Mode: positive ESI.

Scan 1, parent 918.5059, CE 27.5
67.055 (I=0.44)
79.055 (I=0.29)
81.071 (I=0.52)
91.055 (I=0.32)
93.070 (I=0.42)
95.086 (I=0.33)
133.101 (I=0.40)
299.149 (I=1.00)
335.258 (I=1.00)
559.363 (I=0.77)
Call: Ion C45H76NO18+, likely [M+NH4]+ of C45H72O18; structure open. Confidence 0.90.
Peaks: 67.055 = C5H7+; 79.055 = C6H7+; 81.071 = C6H9+; 91.055 = C7H7+; 93.070 = C7H9+; 95.086 = C7H11+; 133.101 = C10H13+; 299.149 = C15H23O6+; 335.258 = C21H35O3+; 559.363 = C33H51O7+

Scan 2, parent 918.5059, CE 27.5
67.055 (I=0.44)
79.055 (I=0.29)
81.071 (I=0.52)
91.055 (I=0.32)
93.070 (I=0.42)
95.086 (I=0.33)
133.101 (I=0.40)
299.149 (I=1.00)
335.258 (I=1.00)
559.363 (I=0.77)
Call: Ion C45H76NO18+, likely [M+NH4]+ of C45H72O18; structure open. Confidence 0.90.
Peaks: 67.055 = C5H7+; 79.055 = C6H7+; 81.071 = C6H9+; 91.055 = C7H7+; 93.070 = C7H9+; 95.086 = C7H11+; 133.101 = C10H13+; 299.149 = C15H23O6+; 335.258 = C21H35O3+; 559.363 = C33H51O7+

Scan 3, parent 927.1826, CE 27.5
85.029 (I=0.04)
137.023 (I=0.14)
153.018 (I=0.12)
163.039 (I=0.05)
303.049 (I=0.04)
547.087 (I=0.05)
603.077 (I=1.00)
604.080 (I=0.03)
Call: Composition C42H39O24+; not identified further. Confidence 0.98.
Peaks: 85.029 = C4H5O2+; 137.023 = C7H5O3+; 153.018 = C7H5O4+; 163.039 = C9H7O3+; 547.087 = C28H19O12+; 603.077 = C30H19O14+

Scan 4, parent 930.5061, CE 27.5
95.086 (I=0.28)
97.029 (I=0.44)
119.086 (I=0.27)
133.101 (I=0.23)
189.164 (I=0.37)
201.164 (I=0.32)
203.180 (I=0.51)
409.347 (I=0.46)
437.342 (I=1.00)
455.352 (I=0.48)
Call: Ion C46H76NO18+, likely [M+NH4]+ of C46H72O18; structure open. Confidence 0.99.
Peaks: 95.086 = C7H11+; 97.029 = C5H5O2+; 119.086 = C9H11+; 133.101 = C10H13+; 189.164 = C14H21+; 201.164 = C15H21+; 203.180 = C15H23+; 409.347 = C29H45O+; 437.342 = C30H45O2+; 455.352 = C30H47O3+

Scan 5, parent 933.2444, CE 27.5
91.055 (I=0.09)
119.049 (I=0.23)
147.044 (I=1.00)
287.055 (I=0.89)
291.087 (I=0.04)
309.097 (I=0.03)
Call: Composition C46H45O21+; not identified further. Confidence 1.00.
Peaks: 91.055 = C7H7+; 119.049 = C8H7O+; 147.044 = C9H7O2+; 287.055 = C15H11O6+

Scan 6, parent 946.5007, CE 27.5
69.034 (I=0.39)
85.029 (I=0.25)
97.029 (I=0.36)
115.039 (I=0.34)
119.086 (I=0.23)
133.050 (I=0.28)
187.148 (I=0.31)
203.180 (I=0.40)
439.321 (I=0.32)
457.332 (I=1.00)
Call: Ion C46H76NO19+, likely [M+NH4]+ of C46H72O19; structure open. Confidence 0.97.
Peaks: 69.034 = C4H5O+; 85.029 = C4H5O2+; 97.029 = C5H5O2+; 115.039 = C5H7O3+; 119.086 = C9H11+; 133.050 = C5H9O4+; 187.148 = C14H19+; 203.180 = C15H23+; 439.321 = C29H43O3+; 457.332 = C29H45O4+

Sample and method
Organism listed for the study: Solidago canadensis
Mass spectrometer: Q Exactive
Title: Reference metabolome of Solidago canadensis, several tissues, redundant spectra removed
